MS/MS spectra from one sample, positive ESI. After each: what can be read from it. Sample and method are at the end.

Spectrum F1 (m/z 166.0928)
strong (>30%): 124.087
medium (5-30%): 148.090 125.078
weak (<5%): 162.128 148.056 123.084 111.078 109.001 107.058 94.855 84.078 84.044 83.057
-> No confident match or formula. Observed at 594 s.

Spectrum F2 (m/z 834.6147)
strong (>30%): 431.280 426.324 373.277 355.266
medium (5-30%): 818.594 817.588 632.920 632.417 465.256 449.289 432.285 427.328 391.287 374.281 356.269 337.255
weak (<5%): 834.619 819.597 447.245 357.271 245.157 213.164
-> Ion formula C48H84NO10+; adduct and structure open. Likely class: Steroids and steroid derivatives. Observed at 272 s.
Peaks: 834.619 C48H84NO10+ precursor; 817.588 C48H81O10+; 632.417 C36H58NO8+; 449.289 C26H41O6+; 431.280 C26H39O5+; 426.324 C24H44NO5+; 355.266 C24H35O2+; 337.255 C24H33O+; 213.164 C16H21+

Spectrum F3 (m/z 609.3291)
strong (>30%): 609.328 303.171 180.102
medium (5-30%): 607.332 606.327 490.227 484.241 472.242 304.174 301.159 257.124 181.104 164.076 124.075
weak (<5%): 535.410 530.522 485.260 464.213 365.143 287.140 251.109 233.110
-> C33H45N4O7+; most likely C33H44N4O7 as [M+H]+. No structure assigned. Likely class: Tetrapyrroles and derivatives. Observed at 229 s.
Chance of each structure for C33H44N4O7 [M+H]+: CCC1=C(C)C(Cc2[nH]c(Cc3[nH]c(CC4NC(=O)C(C)=C4CCO)c(C)c3CCC(=O)O)c(CCC(=O)O)c2C)NC1=O (0.12); CCC1C(=O)NC(Cc2[nH]c(Cc3[nH]c(C=C4NC(=O)C(C)C4CC)c(C)c3CCC(=O)O)c(CCC(=O)O)c2C)C1=CO (0.03); other (0.85)
Peaks: 609.328 C33H45N4O7+ precursor; 484.241 C26H34N3O6+; 472.242 C25H34N3O6+; 365.143 C16H21N4O6+; 303.171 C17H23N2O3+; 301.159 C22H21O+; 257.124 C10H17N4O4+; 180.102 C10H14NO2+; 124.075 C7H10NO+

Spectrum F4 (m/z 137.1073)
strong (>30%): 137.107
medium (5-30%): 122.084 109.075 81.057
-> C8H13N2+; most likely C8H12N2 as [M+H]+. No structure assigned. Observed at 617 s.
Chance of each structure for C8H12N2 [M+H]+: 2,3-Diethylpyrazine, CCc1nccnc1CC (0.34); N,n-dimethyl-1,4-phenylenediamine, CN(C)c1ccc(N)cc1 (0.11); 3,8-dimethyl-3,8-diazatricyclo[5.1.0.02,4]oct-5-ene, CN1C2C=CC3C(C21)N3C (0.10); 2,6-Diethylpyrazine, CCc1cncc(CC)n1 (0.09); other (0.36)
Peaks: 137.107 C8H13N2+ precursor; 109.075 C6H9N2+

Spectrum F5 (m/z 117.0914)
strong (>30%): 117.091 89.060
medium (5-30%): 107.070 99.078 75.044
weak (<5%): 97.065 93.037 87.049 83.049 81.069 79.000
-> C6H13O2+; most likely C6H12O2 as [M+H]+. No structure assigned. Likely class: Fatty Acyls. Observed at 194 s.
Chance of each structure for C6H12O2 [M+H]+: hexanoate, CCCCCC(=O)O (0.37); 4-Methylvaleric acid, CC(C)CCC(=O)O (0.07); 2-Methylvaleric Acid, CCCC(C)C(=O)O (0.04); 2,2-dimethylbutyric acid, CCC(C)(C)C(=O)O (0.03); 2-ethylbutyric acid, CCC(CC)C(=O)O (0.03); other (0.46)
Peaks: 117.091 C6H13O2+ precursor; 89.060 C4H9O2+; 83.049 C5H7O+; 81.069 C6H9+; 75.044 C3H7O2+

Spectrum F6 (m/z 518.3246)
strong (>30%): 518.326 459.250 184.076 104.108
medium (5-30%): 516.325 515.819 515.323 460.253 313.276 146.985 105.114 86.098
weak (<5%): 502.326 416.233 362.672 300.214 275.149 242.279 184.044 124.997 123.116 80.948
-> Ion formula C24H50NNaO7P+; adduct and structure open. Likely class: Glycerophospholipids. Observed at 369 s.
Peaks: 518.326 C24H50NNaO7P+ precursor; 459.250 C21H41NaO7P+; 184.076 C12H10NO+; 146.985 C4H4O4P+; 104.108 C5H14NO+; 86.098 C5H12N+

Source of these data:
Sample origin: Homo sapiens
Mass spectrometer: impact
Run details: material: feces; clinical group: healthy; time: day 2; method: C18 reverse phase, ESI positive, Maxis Impact HD; extract: ethanol-water (9:1)
Dataset: Malawi Legume Study
Keywords: Stool, metabolomics
MassIVE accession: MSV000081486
